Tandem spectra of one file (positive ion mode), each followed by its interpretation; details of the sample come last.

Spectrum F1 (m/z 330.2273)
strong (>30%): 130.049 [C5H8NO3+] 148.060 [C5H10NO4+]
medium (5-30%): 84.044 [C4H6NO+] 95.085 [C7H11+] 102.054 [C4H8NO2+] 269.265
weak (<5%): 109.100 [C8H13+] 183.174 [C12H23O+] 295.169 312.163 312.198
Best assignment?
C17H31NO5, seen as [M+H]+. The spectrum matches glutamate dodecanoic acid, CCCCCCCCCCCC(=O)NC(CCC(=O)O)C(=O)O (MSI level 2). Chain, branch and double-bond positions are not determined. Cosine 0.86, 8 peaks. Retention 514 s.

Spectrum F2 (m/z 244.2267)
strong (>30%): 62.060 [C2H8NO+] 227.199 [C14H27O2+ loss of NH3] 244.228 [precursor]
medium (5-30%): 125.877 183.174 [C12H23O+ loss of C2H7NO] 220.030 225.033 226.129 226.215 [C14H28NO+ loss of H2O] 229.098 239.049
Annotation?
Lipid: NAE 12:0 (C14H29NO2, [M+H]+). Branching and the place of the chain on the backbone are not determined. Retention 526 s.

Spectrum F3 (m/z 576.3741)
strong (>30%): 104.106 576.373 [precursor]
medium (5-30%): 132.101 219.174 [C15H23O+] 334.241
weak (<5%): 106.922 109.064 [C7H9O+] 123.117 [C9H15+] 168.895 182.839 247.846 253.093 289.081 352.253 362.399 374.114 414.879 444.330 [C24H46NO6+]
Annotation?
Ion formula C29H54NO10+; adduct and structure open. This ion alone may not settle the call. Retention 530 s.

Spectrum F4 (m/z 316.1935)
strong (>30%): 169.104 [C10H17S+] 215.109 [C11H19O2S+] 232.136 [C11H22NO2S+ loss of C5H8O]
medium (5-30%): 186.130 [C10H20NS+] 270.188 [C15H28NOS+ loss of CH2O2]
weak (<5%): 57.069 157.104
What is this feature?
Ion C16H30NO3S+, likely [M+H]+ of C16H29NO3S; structure open. Retention 530 s.

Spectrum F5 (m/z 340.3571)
strong (>30%): 155.142 [C10H19O+] 340.356 [precursor]
medium (5-30%): 186.221 [C12H28N+]
What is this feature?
Ion formula C22H46NO+; adduct and structure open. Retention 538 s.

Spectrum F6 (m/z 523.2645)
strong (>30%): 117.054 [C5H9O3+] 195.002 [C3H9NaO6P+]
medium (5-30%): 139.036 [C5H8NaO3+] 176.992 [C3H7NaO5P+] 217.104 [C8H18NaO5+] 311.257 [C19H35O3+] 329.268 [C19H37O4+] 333.238 351.249 [C19H36NaO4+] 369.260 [C19H38NaO5+] 523.270
weak (<5%): 269.038 279.059 341.095
What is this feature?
Ion C22H45NaO10P+, likely [M+Na]+ of C22H45O10P; structure open. Class: Glycerophospholipids. Retention 538 s.

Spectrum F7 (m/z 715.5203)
strong (>30%): 59.049 [C3H7O+] 117.090 [C6H13O2+]
medium (5-30%): 57.033 [C3H5O+] 97.064 [C6H9O+] 99.080 [C6H11O+] 104.106 115.075 [C6H11O2+] 132.101 175.132 [C9H19O3+] 184.072 233.153 [C15H21O2+]
weak (<5%): 91.948 100.075 161.095 161.934 173.819 220.810 368.688
What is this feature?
PPG (12), CC(O)COC(C)COC(C)COC(C)COC(C)COC(C)COC(C)COC(C)COC(C)COC(C)COC(C)COC(C)CO; C36H74O13, [M+H]+. No standard was run. Class: Organooxygen compounds. Retention 543 s.
Ranked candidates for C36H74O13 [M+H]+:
- PPG (12), CC(O)COC(C)COC(C)COC(C)COC(C)COC(C)COC(C)COC(C)COC(C)COC(C)COC(C)COC(C)CO, p=92%
- none of these, p=8%

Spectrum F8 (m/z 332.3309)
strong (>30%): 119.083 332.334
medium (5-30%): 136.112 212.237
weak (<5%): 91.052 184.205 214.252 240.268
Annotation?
Unknown. Retention 550 s.

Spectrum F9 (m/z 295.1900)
strong (>30%): 221.116 [C13H17O3+ loss of C4H10O] 239.127 [C13H19O4+ loss of C4H8] 295.189 [precursor]
medium (5-30%): 57.069 [C4H9+] 85.028 [C4H5O2+] 133.101 [C10H13+] 175.111 [C12H15O+] 179.106 [C11H15O2+] 193.121 [C12H17O2+] 203.106 235.168 [C15H23O2+ loss of C2H4O2] 249.183 [C16H25O2+ loss of CH2O2] 267.173 277.178 [C17H25O3+ loss of H2O] 277.212
weak (<5%): 135.080 [C9H11O+] 161.095 [C11H13O+] 263.164
Best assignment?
Ion C17H27O4+, likely [M+H]+ of C17H26O4; structure open. Retention 556 s.
Ranked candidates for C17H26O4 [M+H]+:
- CC(C)COC(=O)C1C2CC3C1OC(=O)C3(C)C2C(C)C, p=5%
- CC(C)COC(=O)C1C2CC3C(C(=O)OC31C)C2C(C)C, p=4%
- CC(C)CC12CCC3C(C)CCC4CC(=O)OC(O1)C43O2, p=4%
- none of these, p=87%

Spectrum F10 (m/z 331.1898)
strong (>30%): 271.169 [C18H23O2+ loss of C2H4O2]
medium (5-30%): 149.059 [C9H9O2+] 177.090 [C11H13O2+] 191.106 [C12H15O2+] 331.189 [precursor]
weak (<5%): 121.100
Annotation?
Ion C20H27O4+, likely [M+H]+ of C20H26O4; structure open. Retention 568 s.

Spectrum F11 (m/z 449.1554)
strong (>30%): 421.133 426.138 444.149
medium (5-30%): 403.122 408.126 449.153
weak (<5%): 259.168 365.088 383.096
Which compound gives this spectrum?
Unknown. Retention 569 s.

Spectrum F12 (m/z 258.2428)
strong (>30%): 83.085 [C6H11+] 97.101 [C7H13+] 214.041 240.231 [C15H30NO+ loss of H2O] 242.035 258.243 [precursor]
medium (5-30%): 69.069 [C5H9+] 109.101 [C8H13+] 111.116 [C8H15+] 135.116 [C10H15+] 149.132 190.041 205.194 [C15H25+ loss of 2 H2O + NH3] 228.054 230.247 [C14H32NO+ loss of CO] 238.039 243.116 255.022
Which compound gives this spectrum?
Ion formula C15H32NO2+; adduct and structure open. Retention 577 s.

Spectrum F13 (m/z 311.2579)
strong (>30%): 97.101 [C7H13+] 311.261
medium (5-30%): 69.069 [C5H9+] 71.085 [C5H11+] 83.085 [C6H11+] 85.101 [C6H13+] 111.116 [C8H15+] 121.101 [C9H13+] 135.116 [C10H15+] 209.116 237.111
weak (<5%): 57.069 [C4H9+] 81.069 [C6H9+] 95.085 [C7H11+] 97.064 [C6H9O+] 107.085 [C8H11+] 109.101 [C8H13+] 149.132 [C11H17+]
Best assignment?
MG 16:1, C19H36O4, [M+H-H2O]+ (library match). Compound class: monoacylglycerol. Retention 580 s.

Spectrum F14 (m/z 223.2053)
strong (>30%): 223.205 [precursor]
medium (5-30%): 139.111 [C9H15O+ loss of C6H12] 153.127 [C10H17O+ loss of C5H10]
weak (<5%): 69.033 [C4H5O+] 69.069 [C5H9+] 81.069 [C6H9+] 83.049 [C5H7O+] 83.085 [C6H11+] 95.085 [C7H11+] 97.064 [C6H9O+] 111.080 [C7H11O+] 125.095 [C8H13O+ loss of C7H14] 149.132 [C11H17+ loss of C4H10O] 151.147 [C11H19+ loss of C4H8O] 167.142 [C11H19O+ loss of C4H8] 203.048 205.194 [C15H25+ loss of H2O] 217.064
What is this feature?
Ion C15H27O+, likely [M+H]+ of C15H26O; structure open. Retention 598 s.

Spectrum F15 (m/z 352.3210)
strong (>30%): 81.069 [C6H9+] 95.085 [C7H11+] 109.101 [C8H13+] 335.294 [C22H39O2+ loss of NH3]
medium (5-30%): 67.054 [C5H7+] 83.085 [C6H11+] 97.101 [C7H13+] 121.101 [C9H13+] 123.116 [C9H15+] 135.116 [C10H15+] 137.132 [C10H17+] 141.127 [C9H17O+] 153.127 [C10H17O+] 161.132 [C12H17+] 299.273 [C22H35+ loss of 2 H2O + NH3] 307.299 [C21H39O+ loss of CH3NO] 317.283 [C22H37O+ loss of H2O + NH3] 336.297
What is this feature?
Ion formula C22H42NO2+; adduct and structure open. Retention 619 s.

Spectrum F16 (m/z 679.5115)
strong (>30%): 227.175 [C12H23N2O2+] 340.258 [C18H34N3O3+]
medium (5-30%): 86.096 [C5H12N+] 199.180 [C11H23N2O+] 295.237 [C17H31N2O2+] 425.347 [C23H45N4O3+] 453.342 [C24H45N4O4+]
weak (<5%): 184.072
Identity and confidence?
Ion formula C36H67N6O6+; adduct and structure open. Class: Carboxylic acids and derivatives. Retention 620 s.

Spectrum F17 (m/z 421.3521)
strong (>30%): 57.070 [C4H9+] 59.049 [C3H7O+] 71.085 [C5H11+] 89.059 117.091 [C6H13O2+] 133.085
medium (5-30%): 69.070 [C5H9+] 83.085 [C6H11+] 85.101 [C6H13+] 97.101 [C7H13+] 113.132 [C8H17+] 151.096 [C6H15O4+] 177.112 227.200 239.148 [C10H23O6+] 341.265 417.138
weak (<5%): 403.299
Best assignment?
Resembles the [M+H]+ spectrum of Laureth-5 (CCCCCCCCCCCCOCCOCCOCCOCCOCCO, m/z 407.3367); the precursor differs by +CH2. That gives C23H48O6 ([M+H]+). The scaffold is a hypothesis. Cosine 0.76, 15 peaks. Retention 623 s.

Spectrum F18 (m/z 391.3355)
strong (>30%): 71.085 [C5H11+] 83.085 [C6H11+] 85.101 [C6H13+] 89.059 149.023 391.336 [precursor]
medium (5-30%): 57.069 [C4H9+] 69.069 [C5H9+] 81.069 [C6H9+] 95.085 [C7H11+] 97.101 [C7H13+] 109.100 [C8H13+] 133.085 195.122 251.179 [C19H23+] 252.186 [C19H24+•] 253.195 [C19H25+] 293.225 [C22H29+ loss of C7H14]
What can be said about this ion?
Ion formula C29H43+; adduct and structure open. Class: Steroids and steroid derivatives. Retention 628 s.
Ranked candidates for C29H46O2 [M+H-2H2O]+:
- CCC(C=CC(C)C1CC=C2C3=C(CCC21C)C1(C)CCC(O)CC1(O)CC3)C(C)C, p=10%
- none of these, p=90%

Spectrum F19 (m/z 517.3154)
strong (>30%): 209.116 [C12H17O3+] 237.111 [C13H17O4+]
medium (5-30%): 95.085 [C7H11+] 123.116 [C9H15+] 173.131 [C13H17+] 207.138 233.153 [C15H21O2+] 285.980 297.185 461.253
weak (<5%): 102.113 135.081 219.173 [C15H23O+] 474.076
Annotation?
Ion formula C30H45O7+; adduct and structure open. Retention 631 s.

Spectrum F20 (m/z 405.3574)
strong (>30%): 89.059 133.085
medium (5-30%): 57.069 [C4H9+] 71.085 [C5H11+] 85.101 [C6H13+] 107.070 [C4H11O3+] 130.086 151.096 [C6H15O4+] 177.111 195.122 [C8H19O5+]
weak (<5%): 97.100 [C7H13+]
Annotation?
Ion C23H49O5+, likely [M+H]+ of C23H48O5; structure open. Class: Organooxygen compounds. Retention 657 s.
Ranked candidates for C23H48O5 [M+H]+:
- 2-[2-[2-(2-pentadecoxyethoxy)ethoxy]ethoxy]ethanol, CCCCCCCCCCCCCCCOCCOCCOCCOCCO, p=30%
- CC(C)CCCC(C)CCCC(C)CCOCCOCCOCCOCCO, p=4%
- none of these, p=66%

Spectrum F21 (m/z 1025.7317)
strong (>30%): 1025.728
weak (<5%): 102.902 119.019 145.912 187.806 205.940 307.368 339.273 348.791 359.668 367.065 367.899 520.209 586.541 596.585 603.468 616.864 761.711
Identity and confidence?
Unassigned. Retention 680 s.

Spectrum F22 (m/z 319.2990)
strong (>30%): 319.298 [precursor]
medium (5-30%): 81.069 [C6H9+] 95.085 [C7H11+] 109.101 [C8H13+] 121.101 [C9H13+] 123.116 [C9H15+] 135.116 [C10H15+] 137.132 [C10H17+] 301.288 [C22H37+ loss of H2O]
weak (<5%): 67.054 [C5H7+] 83.085 [C6H11+] 97.101 [C7H13+] 149.132 [C11H17+] 151.148 [C11H19+] 161.132 [C12H17+] 165.163 [C12H21+] 175.148 [C13H19+] 302.291
What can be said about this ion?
Ion formula C22H39O+; adduct and structure open. Class: Fatty Acyls. Retention 685 s.

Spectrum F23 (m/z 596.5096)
strong (>30%): 89.059 133.085
medium (5-30%): 57.070 [C4H9+] 71.085 [C5H11+] 73.064 [C4H9O+] 83.085 [C6H11+] 85.101 [C6H13+] 97.100 [C7H13+] 107.069 [C4H11O3+] 177.112 312.325 [C20H42NO+] 457.344 458.350
weak (<5%): 117.091 [C6H13O2+] 130.086 231.060 531.706 581.447
Best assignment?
Ion C32H70NO8+, likely [M+NH4]+ of C32H66O8; structure open. Class: Organooxygen compounds. Retention 699 s.
Ranked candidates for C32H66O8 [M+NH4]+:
- CCCCCCCCCCCCCCCCCCOCCOCCOCCOCCOCCOCCOCCO, p=51%
- none of these, p=49%

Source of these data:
Source given for the study: environmental samples
Acquired on: LTQ Orbitrap Elite
Study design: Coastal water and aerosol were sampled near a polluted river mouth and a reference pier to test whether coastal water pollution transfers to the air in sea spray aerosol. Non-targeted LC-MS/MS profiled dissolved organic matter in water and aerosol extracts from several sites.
Setting: pier ocean water
Material: seawater or river water
Site: Imperial Beach
Extract: PPL solid-phase extraction
Latitude and longitude as deposited: 32.58 N, 117.14 W
Method: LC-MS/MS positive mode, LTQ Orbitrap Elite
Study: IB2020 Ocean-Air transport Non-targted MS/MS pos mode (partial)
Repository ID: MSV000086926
